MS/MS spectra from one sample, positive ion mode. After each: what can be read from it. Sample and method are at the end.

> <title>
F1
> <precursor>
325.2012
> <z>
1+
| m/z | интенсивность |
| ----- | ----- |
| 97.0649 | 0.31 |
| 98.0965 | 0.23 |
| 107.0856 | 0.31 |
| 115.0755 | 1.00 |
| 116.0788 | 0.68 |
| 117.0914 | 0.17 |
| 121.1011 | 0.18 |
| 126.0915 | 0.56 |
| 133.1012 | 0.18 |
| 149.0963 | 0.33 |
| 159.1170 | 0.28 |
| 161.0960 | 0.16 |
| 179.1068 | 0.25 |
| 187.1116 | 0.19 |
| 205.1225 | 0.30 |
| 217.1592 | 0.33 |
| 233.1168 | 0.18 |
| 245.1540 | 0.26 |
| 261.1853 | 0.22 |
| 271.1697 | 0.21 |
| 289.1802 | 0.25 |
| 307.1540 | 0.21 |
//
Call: The ion is C18H29O5+. RT 5.6 min.
Fragment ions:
- 289.1802 C18H25O3+ (2 H2O lost)
- 271.1697 C18H23O2+ (3 H2O lost)
- 261.1853 C17H25O2+ (CH2O2 + H2O lost)
- 245.1540 C16H21O2+ (C2H8O3 lost)
- 217.1592 C15H21O+
- 205.1225 C13H17O2+
- 179.1068 C11H15O2+
- 161.0960 C11H13O+
- 159.1170 C12H15+
- 149.0963 C10H13O+
- 133.1012 C10H13+
- 121.1011 C9H13+
- 117.0914 C6H13O2+
- 115.0755 C6H11O2+
- 107.0856 C8H11+
- 97.0649 C6H9O+

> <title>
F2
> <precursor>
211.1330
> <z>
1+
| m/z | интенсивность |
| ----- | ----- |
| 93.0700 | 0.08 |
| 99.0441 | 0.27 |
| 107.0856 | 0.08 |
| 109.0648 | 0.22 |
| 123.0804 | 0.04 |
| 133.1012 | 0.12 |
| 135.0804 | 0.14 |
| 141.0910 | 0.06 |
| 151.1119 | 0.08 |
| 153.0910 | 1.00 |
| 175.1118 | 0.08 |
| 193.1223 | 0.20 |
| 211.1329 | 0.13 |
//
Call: The ion is C12H19O3+. RT 5.6 min.
Fragment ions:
- 211.1329 C12H19O3+ precursor
- 193.1223 C12H17O2+ (H2O lost)
- 175.1118 C12H15O+ (2 H2O lost)
- 153.0910 C9H13O2+ (C3H6O lost)
- 151.1119 C10H15O+ (C2H4O2 lost)
- 141.0910 C8H13O2+ (C4H6O lost)
- 135.0804 C9H11O+ (C3H8O2 lost)
- 133.1012 C10H13+ (C2H6O3 lost)
- 123.0804 C8H11O+ (C4H8O2 lost)
- 109.0648 C7H9O+
- 107.0856 C8H11+
- 99.0441 C5H7O2+
- 93.0700 C7H9+

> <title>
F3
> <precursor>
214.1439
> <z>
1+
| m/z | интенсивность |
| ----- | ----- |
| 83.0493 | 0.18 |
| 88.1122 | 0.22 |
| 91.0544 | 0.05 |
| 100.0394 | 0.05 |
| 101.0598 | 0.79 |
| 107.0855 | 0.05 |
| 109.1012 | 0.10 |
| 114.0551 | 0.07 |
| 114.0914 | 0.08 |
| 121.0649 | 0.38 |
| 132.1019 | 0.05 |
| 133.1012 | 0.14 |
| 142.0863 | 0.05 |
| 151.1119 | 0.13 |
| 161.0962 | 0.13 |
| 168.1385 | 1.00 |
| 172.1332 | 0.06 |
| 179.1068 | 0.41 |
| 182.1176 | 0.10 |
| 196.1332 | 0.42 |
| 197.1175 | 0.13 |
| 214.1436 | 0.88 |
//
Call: The ion is C11H20NO3+. RT 5.6 min.
Fragment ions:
- 214.1436 C11H20NO3+ precursor
- 197.1175 C11H17O3+ (NH3 lost)
- 196.1332 C11H18NO2+ (H2O lost)
- 182.1176 C10H16NO2+ (CH4O lost)
- 179.1068 C11H15O2+ (H2O + NH3 lost)
- 172.1332 C9H18NO2+ (C2H2O lost)
- 168.1385 C10H18NO+ (CH2O2 lost)
- 161.0962 C11H13O+ (2 H2O + NH3 lost)
- 151.1119 C10H15O+ (CH5NO2 lost)
- 142.0863 C7H12NO2+ (C4H8O lost)
- 133.1012 C10H13+ (CH7NO3 lost)
- 132.1019 C6H14NO2+ (C5H6O lost)
- 121.0649 C8H9O+ (C3H11NO2 lost)
- 114.0914 C6H12NO+
- 114.0551 C5H8NO2+
- 109.1012 C8H13+
- 107.0855 C8H11+
- 101.0598 C5H9O2+
- 100.0394 C4H6NO2+
- 91.0544 C7H7+
- 88.1122 C5H14N+
- 83.0493 C5H7O+

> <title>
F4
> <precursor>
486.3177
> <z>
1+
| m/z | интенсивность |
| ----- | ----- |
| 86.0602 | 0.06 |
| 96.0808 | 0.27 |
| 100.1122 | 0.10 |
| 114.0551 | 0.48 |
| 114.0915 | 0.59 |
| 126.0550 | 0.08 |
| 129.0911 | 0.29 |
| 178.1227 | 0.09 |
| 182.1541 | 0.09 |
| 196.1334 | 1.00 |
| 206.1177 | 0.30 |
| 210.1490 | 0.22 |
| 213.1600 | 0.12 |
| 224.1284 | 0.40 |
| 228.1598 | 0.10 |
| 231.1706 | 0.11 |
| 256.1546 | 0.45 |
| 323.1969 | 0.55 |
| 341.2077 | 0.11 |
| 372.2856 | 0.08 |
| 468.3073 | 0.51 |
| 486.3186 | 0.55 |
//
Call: C24H44N3O7+; most likely C24H43N3O7 as [M+H]+. No structure assigned. RT 5.6 min.
Fragment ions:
- 486.3186 C24H44N3O7+ precursor
- 468.3073 C24H42N3O6+ (H2O lost)
- 372.2856 C19H38N3O4+
- 341.2077 C17H29N2O5+
- 323.1969 C17H27N2O4+
- 256.1546 C13H22NO4+
- 231.1706 C11H23N2O3+
- 228.1598 C12H22NO3+
- 224.1284 C12H18NO3+
- 213.1600 C11H21N2O2+
- 210.1490 C12H20NO2+
- 206.1177 C12H16NO2+
- 196.1334 C11H18NO2+
- 182.1541 C11H20NO+
- 178.1227 C11H16NO+
- 129.0911 C7H13O2+
- 126.0550 C6H8NO2+
- 114.0915 C6H12NO+
- 114.0551 C5H8NO2+
- 100.1122 C6H14N+
- 96.0808 C6H10N+
- 86.0602 C4H8NO+

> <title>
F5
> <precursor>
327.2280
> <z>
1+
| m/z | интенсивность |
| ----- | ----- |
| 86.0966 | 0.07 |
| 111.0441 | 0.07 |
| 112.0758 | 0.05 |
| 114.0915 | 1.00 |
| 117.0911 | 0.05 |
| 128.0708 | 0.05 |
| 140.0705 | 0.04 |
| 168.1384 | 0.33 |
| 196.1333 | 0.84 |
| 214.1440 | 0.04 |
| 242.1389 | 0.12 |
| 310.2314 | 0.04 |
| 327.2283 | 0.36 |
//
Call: The ion is C17H31N2O4+. RT 5.6 min.
Fragment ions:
- 327.2283 C17H31N2O4+ precursor
- 242.1389 C12H20NO4+ (C5H11N lost)
- 214.1440 C11H20NO3+
- 196.1333 C11H18NO2+
- 168.1384 C10H18NO+
- 140.0705 C7H10NO2+
- 128.0708 C6H10NO2+
- 117.0911 C6H13O2+
- 114.0915 C6H12NO+
- 112.0758 C6H10NO+
- 111.0441 C6H7O2+
- 86.0966 C5H12N+

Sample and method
Source given for the study: environmental samples
Instrument: Q Exactive
Setting: coral reef
Material: reef water dissolved organic matter
Study: Moorea2021 Diel PearlJam Recharge
